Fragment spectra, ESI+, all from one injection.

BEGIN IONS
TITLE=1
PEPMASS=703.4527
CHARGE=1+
81.0701 3
95.0856 2
123.1174 2
176.9918 2
195.0031 100 C3H9NaO6P+
226.9525 3
509.4565 10
703.4521 18 C35H69NaO10P+ precursor
END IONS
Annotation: C35H69NaO10P+; most likely C35H69O10P as [M+Na]+. No structure assigned. Class: Glycerophospholipids. (p = 0.96). RT = 7.0 min

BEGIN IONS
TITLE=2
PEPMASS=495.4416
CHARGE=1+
81.0701 26 C6H9+
83.0857 24 C6H11+
85.1014 14 C6H13+
95.0856 42 C7H11+
97.1013 27 C7H13+
109.1013 29 C8H13+
111.1170 9 C8H15+
123.1170 23 C9H15+
137.1329 6 C10H17+
495.4417 100 C31H59O4+ precursor
END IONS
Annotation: Ion formula probably C31H59O4+. (p = 0.80). RT = 5.5 min

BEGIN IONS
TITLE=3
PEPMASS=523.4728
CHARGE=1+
81.0701 44 C6H9+
83.0858 17 C6H11+
85.1013 16 C6H13+
95.0856 49 C7H11+
97.1012 17 C7H13+
109.1013 32 C8H13+
111.1170 14 C8H15+
123.1169 17 C9H15+
137.1321 7 C10H17+
523.4743 100 C33H63O4+ precursor
END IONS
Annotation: Ion formula probably C33H63O4+. (p = 0.66). RT = 7.3 min

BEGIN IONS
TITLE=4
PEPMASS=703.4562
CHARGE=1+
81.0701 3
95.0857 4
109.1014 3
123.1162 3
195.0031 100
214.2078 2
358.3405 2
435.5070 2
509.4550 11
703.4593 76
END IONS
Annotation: Unassigned. RT = 6.6 min

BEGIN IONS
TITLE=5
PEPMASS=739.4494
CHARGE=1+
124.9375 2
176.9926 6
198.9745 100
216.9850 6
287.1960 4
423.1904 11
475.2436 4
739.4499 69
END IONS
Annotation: Unknown. RT = 6.8 min

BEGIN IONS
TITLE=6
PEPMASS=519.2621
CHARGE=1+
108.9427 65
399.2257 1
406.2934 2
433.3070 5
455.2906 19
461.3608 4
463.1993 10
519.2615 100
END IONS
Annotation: Unassigned. RT = 5.7 min

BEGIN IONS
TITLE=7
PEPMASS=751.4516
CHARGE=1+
81.0700 3
91.0543 5 C7H7+
95.0857 3
104.0245 3
176.9925 4 C3H7NaO5P+
195.0031 100 C3H9NaO6P+
198.9734 9
557.4568 5
579.4397 11
751.4500 27 C39H69NaO10P+ precursor
END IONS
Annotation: C39H69NaO10P+; most likely C39H69O10P as [M+Na]+. No structure assigned. (p = 0.95). RT = 5.7 min

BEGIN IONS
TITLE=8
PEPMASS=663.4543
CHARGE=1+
327.0775 13
383.1409 27 C22H24O4P+
439.2036 44 C26H32O4P+
495.2660 100 C30H40O4P+
551.3282 75 C34H48O4P+
607.3923 43 C38H56O4P+ loss of C4H8
663.4543 10 C42H64O4P+ precursor
END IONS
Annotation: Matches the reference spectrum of Tris(2,4-di-tert-butylphenyl)phosphate. Formula C42H63O4P, ion [M+H]+, structure CC(C)(C)c1ccc(OP(=O)(Oc2ccc(C(C)(C)C)cc2C(C)(C)C)Oc2ccc(C(C)(C)C)cc2C(C)(C)C)c(C(C)(C)C)c1. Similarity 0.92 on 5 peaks. RT = 7.6 min

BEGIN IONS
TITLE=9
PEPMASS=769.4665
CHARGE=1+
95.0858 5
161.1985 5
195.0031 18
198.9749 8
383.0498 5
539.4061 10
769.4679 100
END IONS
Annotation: No confident match or formula. RT = 5.7 min

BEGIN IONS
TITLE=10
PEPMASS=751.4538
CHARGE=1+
81.0701 4 C6H9+
91.0543 6 C7H7+
95.0856 3
195.0031 100 C3H9NaO6P+
198.9743 3
557.4589 9 C36H61O4+
579.4410 11
751.4509 15 C39H69NaO10P+ precursor
END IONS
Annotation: C39H69NaO10P+; most likely C39H69O10P as [M+Na]+. No structure assigned. (p = 0.95). RT = 5.6 min

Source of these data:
Source: Bacillus subtilis
MS platform: Q-Exactive
Genotype: surfactin (srf) knockout
Dataset: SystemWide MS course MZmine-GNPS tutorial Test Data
